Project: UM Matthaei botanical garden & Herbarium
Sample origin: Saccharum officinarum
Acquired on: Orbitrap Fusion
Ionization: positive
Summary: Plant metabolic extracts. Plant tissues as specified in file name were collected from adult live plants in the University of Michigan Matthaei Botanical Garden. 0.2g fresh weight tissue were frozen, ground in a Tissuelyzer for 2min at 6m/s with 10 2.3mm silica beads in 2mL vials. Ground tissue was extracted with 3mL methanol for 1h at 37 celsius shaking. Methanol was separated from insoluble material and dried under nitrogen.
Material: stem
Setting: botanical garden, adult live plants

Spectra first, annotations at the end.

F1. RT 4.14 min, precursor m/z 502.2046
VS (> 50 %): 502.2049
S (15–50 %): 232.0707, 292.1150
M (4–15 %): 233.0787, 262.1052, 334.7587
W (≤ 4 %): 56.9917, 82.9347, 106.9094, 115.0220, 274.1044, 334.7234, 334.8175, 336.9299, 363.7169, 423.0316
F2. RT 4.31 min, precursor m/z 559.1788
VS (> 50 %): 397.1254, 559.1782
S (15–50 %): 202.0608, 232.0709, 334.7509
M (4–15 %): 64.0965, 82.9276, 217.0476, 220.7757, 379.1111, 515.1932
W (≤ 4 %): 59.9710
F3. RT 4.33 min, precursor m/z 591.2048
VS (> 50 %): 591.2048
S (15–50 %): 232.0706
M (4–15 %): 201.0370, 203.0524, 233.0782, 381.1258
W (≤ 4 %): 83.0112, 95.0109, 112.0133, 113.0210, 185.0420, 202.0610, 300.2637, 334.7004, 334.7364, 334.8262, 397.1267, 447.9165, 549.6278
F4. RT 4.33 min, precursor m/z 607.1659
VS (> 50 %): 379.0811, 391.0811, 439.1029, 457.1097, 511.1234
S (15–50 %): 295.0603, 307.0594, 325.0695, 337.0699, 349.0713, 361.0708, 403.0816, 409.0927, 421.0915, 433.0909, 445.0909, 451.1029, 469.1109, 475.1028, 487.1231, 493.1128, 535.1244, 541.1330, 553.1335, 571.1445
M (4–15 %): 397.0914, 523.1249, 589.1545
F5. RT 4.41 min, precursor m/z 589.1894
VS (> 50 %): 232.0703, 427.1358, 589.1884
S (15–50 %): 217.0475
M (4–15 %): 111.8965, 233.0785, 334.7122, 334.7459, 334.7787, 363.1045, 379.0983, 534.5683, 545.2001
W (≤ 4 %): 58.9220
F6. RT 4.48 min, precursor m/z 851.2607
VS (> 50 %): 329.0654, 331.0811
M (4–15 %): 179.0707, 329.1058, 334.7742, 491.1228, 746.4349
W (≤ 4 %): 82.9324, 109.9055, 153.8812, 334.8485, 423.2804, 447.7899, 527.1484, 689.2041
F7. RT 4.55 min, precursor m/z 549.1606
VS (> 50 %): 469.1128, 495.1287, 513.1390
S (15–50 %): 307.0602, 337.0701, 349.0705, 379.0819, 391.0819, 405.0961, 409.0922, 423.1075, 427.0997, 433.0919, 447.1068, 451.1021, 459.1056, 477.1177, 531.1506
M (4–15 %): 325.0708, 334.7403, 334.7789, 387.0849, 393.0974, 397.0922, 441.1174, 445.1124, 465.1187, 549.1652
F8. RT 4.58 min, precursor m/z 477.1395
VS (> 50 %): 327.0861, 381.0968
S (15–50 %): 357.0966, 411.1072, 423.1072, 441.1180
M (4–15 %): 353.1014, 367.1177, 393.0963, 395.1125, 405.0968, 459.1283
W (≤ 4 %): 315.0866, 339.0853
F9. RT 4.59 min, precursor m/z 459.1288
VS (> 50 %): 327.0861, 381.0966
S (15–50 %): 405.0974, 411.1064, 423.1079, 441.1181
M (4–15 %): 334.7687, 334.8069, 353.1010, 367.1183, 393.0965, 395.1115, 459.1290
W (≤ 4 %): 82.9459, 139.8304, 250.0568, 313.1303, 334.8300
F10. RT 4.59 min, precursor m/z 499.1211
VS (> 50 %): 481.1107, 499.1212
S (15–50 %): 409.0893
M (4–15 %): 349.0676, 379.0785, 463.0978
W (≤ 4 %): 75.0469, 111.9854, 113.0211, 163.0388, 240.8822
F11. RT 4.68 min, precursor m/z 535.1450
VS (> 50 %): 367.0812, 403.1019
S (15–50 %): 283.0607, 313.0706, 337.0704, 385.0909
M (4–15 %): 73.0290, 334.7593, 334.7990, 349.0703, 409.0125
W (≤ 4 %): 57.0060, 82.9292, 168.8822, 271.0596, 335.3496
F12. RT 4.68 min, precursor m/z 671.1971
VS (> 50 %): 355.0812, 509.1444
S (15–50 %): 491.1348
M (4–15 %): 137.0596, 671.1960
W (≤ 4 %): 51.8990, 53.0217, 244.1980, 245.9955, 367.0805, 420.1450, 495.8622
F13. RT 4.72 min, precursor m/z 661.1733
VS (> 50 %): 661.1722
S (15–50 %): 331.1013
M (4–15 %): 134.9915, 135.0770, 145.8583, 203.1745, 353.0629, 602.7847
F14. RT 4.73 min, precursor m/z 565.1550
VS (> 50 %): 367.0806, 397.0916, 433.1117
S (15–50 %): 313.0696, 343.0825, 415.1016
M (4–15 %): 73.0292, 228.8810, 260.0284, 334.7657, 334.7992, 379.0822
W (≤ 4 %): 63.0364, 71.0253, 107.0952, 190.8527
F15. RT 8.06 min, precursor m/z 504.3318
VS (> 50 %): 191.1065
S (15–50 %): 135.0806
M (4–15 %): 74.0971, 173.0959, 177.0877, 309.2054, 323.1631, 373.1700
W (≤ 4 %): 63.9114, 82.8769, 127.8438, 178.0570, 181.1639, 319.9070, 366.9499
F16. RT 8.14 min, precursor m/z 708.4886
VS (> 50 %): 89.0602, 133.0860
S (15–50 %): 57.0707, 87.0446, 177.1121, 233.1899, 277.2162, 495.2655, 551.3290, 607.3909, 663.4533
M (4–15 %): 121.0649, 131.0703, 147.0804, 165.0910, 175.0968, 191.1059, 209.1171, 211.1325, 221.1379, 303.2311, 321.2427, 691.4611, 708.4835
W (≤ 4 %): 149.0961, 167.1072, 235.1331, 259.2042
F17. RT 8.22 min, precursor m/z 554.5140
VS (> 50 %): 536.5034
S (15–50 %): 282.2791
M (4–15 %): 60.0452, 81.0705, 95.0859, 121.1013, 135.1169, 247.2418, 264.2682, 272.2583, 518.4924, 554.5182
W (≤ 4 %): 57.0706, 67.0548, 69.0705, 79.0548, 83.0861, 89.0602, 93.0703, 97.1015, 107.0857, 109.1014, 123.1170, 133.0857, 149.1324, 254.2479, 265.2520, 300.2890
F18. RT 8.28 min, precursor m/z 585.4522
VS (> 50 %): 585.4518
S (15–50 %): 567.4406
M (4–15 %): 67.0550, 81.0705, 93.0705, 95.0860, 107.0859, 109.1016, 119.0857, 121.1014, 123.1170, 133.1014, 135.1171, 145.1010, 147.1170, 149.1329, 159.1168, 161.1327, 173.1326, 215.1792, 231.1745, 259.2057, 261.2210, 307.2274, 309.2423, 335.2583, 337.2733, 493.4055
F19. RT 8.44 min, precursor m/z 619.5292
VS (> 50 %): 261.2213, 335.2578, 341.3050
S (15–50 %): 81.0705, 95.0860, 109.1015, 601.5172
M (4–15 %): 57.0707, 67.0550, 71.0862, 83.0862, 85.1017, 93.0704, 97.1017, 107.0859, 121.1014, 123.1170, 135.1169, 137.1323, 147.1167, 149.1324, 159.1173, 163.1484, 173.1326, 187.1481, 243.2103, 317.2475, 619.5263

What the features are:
F1 (502.2046): Composition C24H33NNaO9+; not identified further. Another ion of the same compound would help confirm this.
Assigned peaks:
- 502.2049 C24H33NNaO9+ precursor
- 292.1150 C13H19NNaO5+
- 274.1044 C13H17NNaO4+
- 262.1052 C12H17NNaO4+
- 233.0787 C11H14NaO4+
- 232.0707 C11H13NaO4+•
F2 (559.1788): Ion C26H32NaO12+, likely [M+Na]+ of C26H32O12; structure open.
Ranked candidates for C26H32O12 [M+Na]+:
- 11% COc1cc(C=CCO)ccc1OC(CO)C(=O)c1ccc(OC2OC(CO)C(O)C(O)C2O)c(OC)c1 (in silico)
- 89% not listed
Assigned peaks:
- 559.1782 C26H32NaO12+ precursor
- 397.1254 C20H22NaO7+
- 232.0709 C11H13NaO4+•
- 217.0476 C10H10NaO4+
- 202.0608 C10H11NaO3+•
F3 (591.2048): Ion C27H36NaO13+, likely [M+Na]+ of C27H36O13; structure open.
Ranked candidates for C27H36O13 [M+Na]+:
- 46% Guaiacylglycerol beta-sinapyl ether 7-O-glucoside, COc1cc(C(OC2OC(CO)C(O)C(O)C2O)C(CO)Oc2c(OC)cc(C=CCO)cc2OC)ccc1O
- 13% COc1cc(C=CCO)ccc1OC(CO)C(OC1OC(CO)C(O)C(O)C1O)c1cc(OC)c(O)c(OC)c1
- 6% Citrusin B, COc1cc(C(O)C(CO)Oc2c(OC)cc(C=CCO)cc2OC)ccc1OC1OC(CO)C(O)C(O)C1O
- 35% not listed
Assigned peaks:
- 591.2048 C27H36NaO13+ precursor
- 397.1267 C20H22NaO7+
- 233.0782 C11H14NaO4+
- 232.0706 C11H13NaO4+•
- 203.0524 C6H12NaO6+
- 201.0370 C6H10NaO6+
- 185.0420 C6H10NaO5+
- 113.0210 C3H6NaO3+
- 95.0109 C3H4NaO2+
- 83.0112 C2H4NaO2+
F4 (607.1659): Ion C28H31O15+, likely [M+H]+ of C28H30O15; structure open.
Assigned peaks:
- 589.1545 C28H29O14+ loss of H2O
- 571.1445 C28H27O13+ loss of 2 H2O
- 553.1335 C28H25O12+ loss of 3 H2O
- 541.1330 C27H25O12+ loss of CH6O3
- 535.1244 C28H23O11+ loss of H8O4
- 523.1249 C27H23O11+ loss of CH8O4
- 511.1234 C26H23O11+ loss of C2H8O4
- 493.1128 C26H21O10+
- 487.1231 C24H23O11+
- 475.1028 C26H19O9+
- 469.1109 C24H21O10+
- 445.0909 C25H17O8+
- 439.1029 C23H19O9+
- 409.0927 C22H17O8+
- 397.0914 C21H17O8+
- 379.0811 C21H15O7+
- 349.0713 C20H13O6+
- 337.0699 C19H13O6+
- 325.0695 C18H13O6+
- 307.0594 C18H11O5+
- 295.0603 C17H11O5+
F5 (589.1894): Ion C27H34NaO13+, likely [M+Na]+ of C27H34O13; structure open.
Ranked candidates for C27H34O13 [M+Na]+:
- 16% COc1cc(C(=O)C(CO)Oc2c(OC)cc(C=CCO)cc2OC)ccc1OC1OC(CO)C(O)C(O)C1O (in silico)
- 84% not listed
Assigned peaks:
- 589.1884 C27H34NaO13+ precursor
- 545.2001 C26H34NaO11+ loss of CO2
- 427.1358 C21H24NaO8+
- 363.1045 C16H20NaO8+
- 233.0785 C11H14NaO4+
- 232.0703 C11H13NaO4+•
- 217.0475 C10H10NaO4+
F6 (851.2607): Ion C39H47O21+, likely [M+H]+ of C39H46O21; structure open.
Assigned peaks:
- 491.1228 C16H27O17+
- 331.0811 C17H15O7+
- 329.0654 C17H13O7+
- 179.0707 C10H11O3+
F7 (549.1606): Ion C26H29O13+, likely [M+H]+ of C26H28O13; structure open.
Ranked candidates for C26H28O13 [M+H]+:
- 8% CC1OC(c2c(O)c(C3OCC(O)C(O)C3O)c3oc(-c4ccc(O)cc4)cc(=O)c3c2O)C(O)C(O)C1O (in silico)
- 4% CC1OC(c2c(O)c(C3OCC(O)C(O)C3O)c(O)c3c(=O)cc(-c4ccc(O)cc4)oc23)C(O)C(O)C1O (in silico)
- 88% not listed
Assigned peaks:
- 549.1652 C26H29O13+ precursor
- 531.1506 C26H27O12+ loss of H2O
- 513.1390 C26H25O11+ loss of 2 H2O
- 495.1287 C26H23O10+ loss of 3 H2O
- 477.1177 C26H21O9+ loss of H8O4
- 469.1128 C24H21O10+ loss of C2H8O3
- 465.1187 C25H21O9+ loss of CH8O4
- 459.1056 C26H19O8+ loss of H10O5
- 451.1021 C24H19O9+ loss of C2H10O4
- 447.1068 C25H19O8+
- 445.1124 C22H21O10+
- 441.1174 C23H21O9+
- 433.0919 C24H17O8+
- 423.1075 C23H19O8+
- 405.0961 C23H17O7+
- 397.0922 C21H17O8+
- 387.0849 C23H15O6+
- 337.0701 C19H13O6+
- 325.0708 C18H13O6+
- 307.0602 C18H11O5+
F8 (477.1395): Ion C23H25O11+, likely [M+H]+ of C23H24O11; structure open.
Assigned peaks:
- 459.1283 C23H23O10+ loss of H2O
- 441.1180 C23H21O9+ loss of 2 H2O
- 423.1072 C23H19O8+ loss of 3 H2O
- 411.1072 C22H19O8+ loss of CH6O3
- 405.0968 C23H17O7+ loss of H8O4
- 395.1125 C22H19O7+ loss of CH6O4
- 393.0963 C22H17O7+ loss of CH8O4
- 381.0968 C21H17O7+ loss of C2H8O4
- 367.1177 C21H19O6+
- 357.0966 C19H17O7+
- 353.1014 C20H17O6+
- 327.0861 C18H15O6+
F9 (459.1288): Composition C23H23O10+; not identified further.
Assigned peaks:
- 459.1290 C23H23O10+ precursor
- 441.1181 C23H21O9+ loss of H2O
- 423.1079 C23H19O8+ loss of 2 H2O
- 411.1064 C22H19O8+ loss of CH4O2
- 405.0974 C23H17O7+ loss of 3 H2O
- 395.1115 C22H19O7+ loss of CH2O2 + H2O
- 393.0965 C22H17O7+ loss of CH6O3
- 381.0966 C21H17O7+ loss of C2H6O3
- 367.1183 C21H19O6+ loss of C2H4O4
- 353.1010 C20H17O6+
- 327.0861 C18H15O6+
F10 (499.1211): Ion C23H24NaO11+, likely [M+Na]+ of C23H24O11; structure open.
Assigned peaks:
- 499.1212 C23H24NaO11+ precursor
- 481.1107 C23H22NaO10+ loss of H2O
- 409.0893 C20H18NaO8+ loss of C3H6O3
- 379.0785 C19H16NaO7+
- 349.0676 C18H14NaO6+
F11 (535.1450): Ion C25H27O13+, likely [M+H]+ of C25H26O13; structure open. Class: Flavonoids.
Assigned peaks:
- 403.1019 C20H19O9+
- 385.0909 C20H17O8+
- 367.0812 C20H15O7+
- 337.0704 C19H13O6+
- 313.0706 C17H13O6+
- 283.0607 C16H11O5+
- 73.0290 C3H5O2+
F12 (671.1971): Composition C33H35O15+; not identified further.
Assigned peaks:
- 671.1960 C33H35O15+ precursor
- 509.1444 C27H25O10+
- 491.1348 C27H23O9+
- 355.0812 C19H15O7+
- 137.0596 C8H9O2+
F13 (661.1733): Composition C29H34NaO16+; not identified further.
Ranked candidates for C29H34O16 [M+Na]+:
- 17% Ombuoside, COc1cc(O)c2c(=O)c(OC3OC(COC4OC(C)C(O)C(O)C4O)C(O)C(O)C3O)c(-c3ccc(OC)c(O)c3)oc2c1
- 9% Rhamnazin 3-rutinoside, COc1cc(O)c2c(=O)c(OC3OC(COC4OC(C)C(O)C(O)C4O)C(O)C(O)C3O)c(-c3ccc(O)c(OC)c3)oc2c1
- 8% Demethoxycentaureidin 7-O-rutinoside, COc1cc(-c2cc(=O)c3c(O)c(OC)c(OC4OC(COC5OC(C)C(O)C(O)C5O)C(O)C(O)C4O)cc3o2)ccc1O
- 7% COc1cc(-c2cc(=O)c3c(O)cc(OC4OC(CO)C(OC5OC(C)C(O)C(O)C5O)C(O)C4O)cc3o2)cc(OC)c1O
- 7% COc1ccc(-c2oc3cc(OC4OC(COC5OC(C)C(O)C(O)C5O)C(O)C(O)C4O)cc(O)c3c(=O)c2OC)cc1O
- 52% not listed
Assigned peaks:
- 661.1722 C29H34NaO16+ precursor
- 353.0629 C17H14NaO7+
F14 (565.1550): Ion C26H29O14+, likely [M+H]+ of C26H28O14; structure open.
Ranked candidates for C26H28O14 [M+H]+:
- 34% O=c1cc(-c2ccc(O)cc2)oc2c(C3OC(CO)C(O)C(O)C3OC3OCC(O)C(O)C3O)c(O)cc(O)c12
- 13% Isovitexin 2''-O-arabinoside, O=c1cc(-c2ccc(O)cc2)oc2cc(O)c(C3OC(CO)C(O)C(O)C3OC3OCC(O)C(O)C3O)c(O)c12
- 53% not listed
Assigned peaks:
- 433.1117 C21H21O10+
- 415.1016 C21H19O9+
- 397.0916 C21H17O8+
- 367.0806 C20H15O7+
- 343.0825 C18H15O7+
- 313.0696 C17H13O6+
- 73.0292 C3H5O2+
F15 (504.3318): Ion C29H46NO6+, likely [M+NH4]+ of C29H42O6; structure open.
Assigned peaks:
- 309.2054 C18H29O4+
- 191.1065 C12H15O2+
- 173.0959 C12H13O+
- 135.0806 C9H11O+
F16 (708.4886): Composition C36H70NO12+; not identified further.
Assigned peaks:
- 708.4835 C36H70NO12+ precursor
- 691.4611 C36H67O12+ loss of NH3
- 321.2427 C20H33O3+
- 303.2311 C20H31O2+
- 277.2162 C18H29O2+
- 233.1899 C16H25O+
- 221.1379 C10H21O5+
- 211.1325 C12H19O3+
- 209.1171 C12H17O3+
- 191.1059 C12H15O2+
- 177.1121 C8H17O4+
- 175.0968 C8H15O4+
- 165.0910 C10H13O2+
- 147.0804 C10H11O+
- 133.0860 C6H13O3+
- 131.0703 C6H11O3+
- 121.0649 C8H9O+
- 89.0602 C4H9O2+
- 87.0446 C4H7O2+
- 57.0707 C4H9+
F17 (554.5140): Ion C34H68NO4+, likely [M+H]+ of C34H67NO4; structure open.
Assigned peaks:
- 554.5182 C34H68NO4+ precursor
- 536.5034 C34H66NO3+ loss of H2O
- 518.4924 C34H64NO2+ loss of 2 H2O
- 282.2791 C18H36NO+
- 272.2583 C16H34NO2+
- 264.2682 C18H34N+
- 247.2418 C18H31+
- 135.1169 C10H15+
- 121.1013 C9H13+
- 95.0859 C7H11+
- 81.0705 C6H9+
- 60.0452 C2H6NO+
F18 (585.4522): Composition C37H61O5+; not identified further.
Assigned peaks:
- 585.4518 C37H61O5+ precursor
- 567.4406 C37H59O4+ loss of H2O
- 493.4055 C34H53O2+ loss of C3H8O3
- 337.2733 C21H37O3+
- 335.2583 C21H35O3+
- 309.2423 C19H33O3+
- 307.2274 C19H31O3+
- 261.2210 C18H29O+
- 259.2057 C18H27O+
- 231.1745 C16H23O+
- 215.1792 C16H23+
- 173.1326 C13H17+
- 161.1327 C12H17+
- 159.1168 C12H15+
- 149.1329 C11H17+
- 147.1170 C11H15+
- 145.1010 C11H13+
- 135.1171 C10H15+
- 133.1014 C10H13+
- 123.1170 C9H15+
- 121.1014 C9H13+
- 119.0857 C9H11+
- 109.1016 C8H13+
- 107.0859 C8H11+
- 95.0860 C7H11+
- 93.0705 C7H9+
- 81.0705 C6H9+
- 67.0550 C5H7+
F19 (619.5292): Ion C39H71O5+, likely [M+H]+ of C39H70O5; structure open. Class: Glycerolipids.
Assigned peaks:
- 619.5263 C39H71O5+ precursor
- 601.5172 C39H69O4+ loss of H2O
- 341.3050 C21H41O3+
- 335.2578 C21H35O3+
- 317.2475 C21H33O2+
- 261.2213 C18H29O+
- 243.2103 C18H27+
- 187.1481 C14H19+
- 173.1326 C13H17+
- 163.1484 C12H19+
- 159.1173 C12H15+
- 149.1324 C11H17+
- 147.1167 C11H15+
- 137.1323 C10H17+
- 135.1169 C10H15+
- 123.1170 C9H15+
- 121.1014 C9H13+
- 109.1015 C8H13+
- 107.0859 C8H11+
- 97.1017 C7H13+
- 95.0860 C7H11+
- 93.0704 C7H9+
- 85.1017 C6H13+
- 83.0862 C6H11+
- 81.0705 C6H9+
- 71.0862 C5H11+
- 67.0550 C5H7+
- 57.0707 C4H9+
